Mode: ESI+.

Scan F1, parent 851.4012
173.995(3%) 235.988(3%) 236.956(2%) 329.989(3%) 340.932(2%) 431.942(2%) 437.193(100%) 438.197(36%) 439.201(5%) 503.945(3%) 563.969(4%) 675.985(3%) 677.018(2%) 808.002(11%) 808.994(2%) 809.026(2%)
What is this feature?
Unassigned. Observed at 5.3 min.

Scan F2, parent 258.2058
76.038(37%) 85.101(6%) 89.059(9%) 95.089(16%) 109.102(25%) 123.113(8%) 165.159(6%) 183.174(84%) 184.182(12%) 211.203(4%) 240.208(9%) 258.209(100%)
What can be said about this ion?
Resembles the [M+H]+ spectrum of N-Undecanoylglycine (CCCCCCCCCCC(=O)NCC(=O)O, m/z 244.1907); the precursor differs by +CH2. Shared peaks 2, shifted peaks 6. That gives C14H27NO3 ([M+H]+). The scaffold is a hypothesis. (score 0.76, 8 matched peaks). Observed at 5.5 min.
Peaks:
258.209 precursor
183.174 C12H23O+
109.102 C8H13+
85.101 C6H13+
76.038 C2H6NO2+

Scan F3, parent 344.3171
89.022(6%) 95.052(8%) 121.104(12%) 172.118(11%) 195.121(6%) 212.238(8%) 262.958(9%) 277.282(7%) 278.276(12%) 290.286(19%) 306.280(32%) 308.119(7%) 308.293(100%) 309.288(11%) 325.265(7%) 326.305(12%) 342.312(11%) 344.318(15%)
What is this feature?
Likely formula C20H41NO3 ([M+H]+, ion C20H42NO3+). Observed at 5.4 min.
Peaks:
344.318 precursor
326.305 C20H40NO2+
308.293 C20H38NO+
290.286 C20H36N+
212.238 C14H30N+

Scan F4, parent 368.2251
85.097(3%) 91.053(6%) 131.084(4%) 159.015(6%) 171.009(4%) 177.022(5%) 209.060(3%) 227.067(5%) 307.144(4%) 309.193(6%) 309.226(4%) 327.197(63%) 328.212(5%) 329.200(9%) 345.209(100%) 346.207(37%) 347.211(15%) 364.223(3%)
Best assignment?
No confident match or formula. Observed at 6.0 min.

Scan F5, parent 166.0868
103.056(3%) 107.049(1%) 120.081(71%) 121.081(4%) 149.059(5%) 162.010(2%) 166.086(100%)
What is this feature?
Best structure, with high confidence: Phenylalanine, NC(Cc1ccccc1)C(=O)O (C9H11NO2, [M+H]+). Likely class: Carboxylic acids and derivatives. Observed at 0.8 min.
Peaks:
166.086 precursor
149.059 C9H9O2+
120.081 C8H10N+ phenylalanine immonium
Chance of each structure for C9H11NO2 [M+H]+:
Phenylalanine, NC(Cc1ccccc1)C(=O)O 0.93
something else 0.07

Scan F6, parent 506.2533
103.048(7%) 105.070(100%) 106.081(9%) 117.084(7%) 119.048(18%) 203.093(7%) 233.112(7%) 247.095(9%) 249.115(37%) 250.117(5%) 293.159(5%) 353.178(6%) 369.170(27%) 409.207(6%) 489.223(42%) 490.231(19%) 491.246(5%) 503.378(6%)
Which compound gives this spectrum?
Composition C30H36NO6+; not identified further. Observed at 6.9 min.
Peaks:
490.231 C30H34O6+•
489.223 C30H33O6+
369.170 C22H25O5+
249.115 C17H15NO+•
247.095 C14H15O4+
105.070 C8H9+

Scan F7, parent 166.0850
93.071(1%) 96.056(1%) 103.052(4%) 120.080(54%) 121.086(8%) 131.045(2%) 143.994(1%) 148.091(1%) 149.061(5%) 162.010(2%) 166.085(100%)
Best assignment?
The ion is best explained as C9H12NO2+. Observed at 0.9 min.
Peaks:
166.085 precursor
120.080 C8H10N+

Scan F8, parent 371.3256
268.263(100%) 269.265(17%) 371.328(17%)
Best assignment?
Composition C21H43N2O3+; not identified further. Observed at 5.3 min.
Peaks:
371.328 precursor
268.263 C17H34NO+

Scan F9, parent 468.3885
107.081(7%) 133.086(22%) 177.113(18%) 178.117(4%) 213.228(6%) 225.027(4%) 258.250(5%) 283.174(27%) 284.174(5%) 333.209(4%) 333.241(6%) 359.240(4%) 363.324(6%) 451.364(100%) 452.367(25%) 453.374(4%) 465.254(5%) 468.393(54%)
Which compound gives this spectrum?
Composition C24H54NO7+; not identified further. Another ion of the same compound would help confirm this. Observed at 6.6 min.
Peaks:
468.393 precursor
451.364 C24H51O7+
283.174 C12H27O7+

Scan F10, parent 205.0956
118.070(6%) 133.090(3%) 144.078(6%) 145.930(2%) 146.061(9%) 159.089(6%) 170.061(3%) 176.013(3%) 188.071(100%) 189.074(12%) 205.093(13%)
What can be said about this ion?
Neutral formula C11H12N2O2 ([M+H]+); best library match Tryptophan, SMILES c1cccc2[nH]cc(CC(N)C(=O)O)c12. Alternative with the same formula: O=C(O)CNCc1c[nH]c2ccccc12. Class: Indoles and derivatives. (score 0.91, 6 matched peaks). Observed at 1.8 min.
Peaks:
188.071 C11H10NO2+
170.061 C11H8NO+
146.061 C9H8NO+

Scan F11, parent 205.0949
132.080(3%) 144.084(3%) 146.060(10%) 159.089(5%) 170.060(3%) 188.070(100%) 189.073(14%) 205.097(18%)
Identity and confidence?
Best structure, with high confidence: Tryptophan, NC(Cc1c[nH]c2ccccc12)C(=O)O (C11H12N2O2, [M+H]+). Observed at 1.8 min.
Peaks:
205.097 precursor
188.070 C11H10NO2+
146.060 C9H8NO+
Chance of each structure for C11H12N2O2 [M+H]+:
Tryptophan, NC(Cc1c[nH]c2ccccc12)C(=O)O 0.92
something else 0.08

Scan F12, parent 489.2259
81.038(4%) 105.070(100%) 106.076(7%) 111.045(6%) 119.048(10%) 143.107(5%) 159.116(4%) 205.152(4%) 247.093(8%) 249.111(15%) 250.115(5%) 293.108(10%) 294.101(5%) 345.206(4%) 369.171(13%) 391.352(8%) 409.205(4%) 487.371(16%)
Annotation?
Composition C30H33O6+; not identified further. Another ion of the same compound would help confirm this. Observed at 6.9 min.
Peaks:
369.171 C22H25O5+
249.111 C14H17O4+
143.107 C8H15O2+
119.048 C8H7O+
111.045 C6H7O2+
105.070 C8H9+

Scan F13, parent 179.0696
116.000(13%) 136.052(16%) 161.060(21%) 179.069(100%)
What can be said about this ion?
Likely formula C10H10O3 ([M+H]+, ion C10H11O3+). Observed at 3.2 min.
Peaks:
179.069 precursor
161.060 C10H9O2+
136.052 C8H8O2+•
Chance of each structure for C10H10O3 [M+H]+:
1-pyrano[3,2-b]pyran-3-ylethanol, CC(O)C1=COC2=CC=COC2=C1 0.17
5-hydroxy-3-methyl-7,8-dihydrochromen-4-one, Cc1coc2c(c1=O)C(O)=CCC2 0.03
something else 0.80

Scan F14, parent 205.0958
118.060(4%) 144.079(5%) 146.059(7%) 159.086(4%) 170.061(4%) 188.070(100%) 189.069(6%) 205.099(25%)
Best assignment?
Level 2: Tryptophan | C11H12N2O2 | [M+H]+ | NC(Cc1c[nH]c2ccccc12)C(=O)O The spectrum does not separate it from O=C(O)CNCc1c[nH]c2ccccc12. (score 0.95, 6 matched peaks). Observed at 1.7 min.
Peaks:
205.099 precursor
188.070 C11H10NO2+
170.061 C11H8NO+
146.059 C9H8NO+

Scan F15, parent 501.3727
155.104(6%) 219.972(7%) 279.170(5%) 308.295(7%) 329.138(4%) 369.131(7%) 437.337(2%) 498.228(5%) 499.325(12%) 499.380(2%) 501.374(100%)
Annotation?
Unknown. Observed at 6.9 min.

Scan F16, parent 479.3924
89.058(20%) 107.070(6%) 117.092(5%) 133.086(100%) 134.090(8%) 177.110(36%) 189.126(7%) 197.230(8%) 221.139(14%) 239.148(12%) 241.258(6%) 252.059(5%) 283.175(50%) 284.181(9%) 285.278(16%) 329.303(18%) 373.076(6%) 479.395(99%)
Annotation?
Likely formula C26H54O7 ([M+H]+, ion C26H55O7+). Likely class: Organooxygen compounds. Observed at 7.2 min.
Peaks:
479.395 precursor
329.303 C20H41O3+
285.278 C18H37O2+
283.175 C12H27O7+
239.148 C10H23O6+
189.126 C13H17O+
117.092 C6H13O2+
107.070 C4H11O3+
Chance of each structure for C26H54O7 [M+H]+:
3,6,9,12,15,18-Hexaoxadotriacontan-1-ol, CCCCCCCCCCCCCCOCCOCCOCCOCCOCCOCCO 0.47
something else 0.53

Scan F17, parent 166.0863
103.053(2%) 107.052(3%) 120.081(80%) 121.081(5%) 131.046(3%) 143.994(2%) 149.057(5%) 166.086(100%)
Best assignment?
Putatively Phenylalanine (C9H11NO2, [M+H]+): NC(Cc1ccccc1)C(=O)O. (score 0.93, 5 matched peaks). Observed at 0.9 min.
Peaks:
166.086 precursor
120.081 C8H10N+

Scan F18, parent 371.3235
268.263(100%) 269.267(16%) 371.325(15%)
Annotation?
Composition C21H43N2O3+; not identified further. Observed at 5.3 min.
Peaks:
371.325 precursor
268.263 C17H34NO+

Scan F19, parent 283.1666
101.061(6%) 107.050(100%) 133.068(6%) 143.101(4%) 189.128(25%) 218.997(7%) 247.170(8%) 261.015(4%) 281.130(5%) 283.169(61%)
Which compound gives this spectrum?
Composition C19H23O2+; not identified further. Observed at 4.5 min.
Peaks:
283.169 precursor
189.128 C13H17O+
107.050 C7H7O+
Chance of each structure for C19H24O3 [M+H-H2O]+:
Centrolobol, Oc1ccc(CCCCC(O)CCc2ccc(O)cc2)cc1 0.10
something else 0.90

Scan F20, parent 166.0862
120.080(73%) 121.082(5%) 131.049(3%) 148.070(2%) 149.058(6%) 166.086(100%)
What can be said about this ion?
Best structure, with high confidence: Phenylalanine, NC(Cc1ccccc1)C(=O)O (C9H11NO2, [M+H]+). Likely class: Carboxylic acids and derivatives. Observed at 0.9 min.
Peaks:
166.086 precursor
120.080 C8H10N+ phenylalanine immonium
Chance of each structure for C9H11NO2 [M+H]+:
Phenylalanine, NC(Cc1ccccc1)C(=O)O 0.93
something else 0.07

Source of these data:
Organism: Homo sapiens
Mass spectrometer: maXis
Preparation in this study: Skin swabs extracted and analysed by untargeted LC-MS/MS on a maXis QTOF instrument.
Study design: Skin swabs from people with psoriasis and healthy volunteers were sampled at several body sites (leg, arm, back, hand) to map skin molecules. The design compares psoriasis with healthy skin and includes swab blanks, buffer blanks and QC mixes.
Material: skin swab
Clinical group: healthy
Data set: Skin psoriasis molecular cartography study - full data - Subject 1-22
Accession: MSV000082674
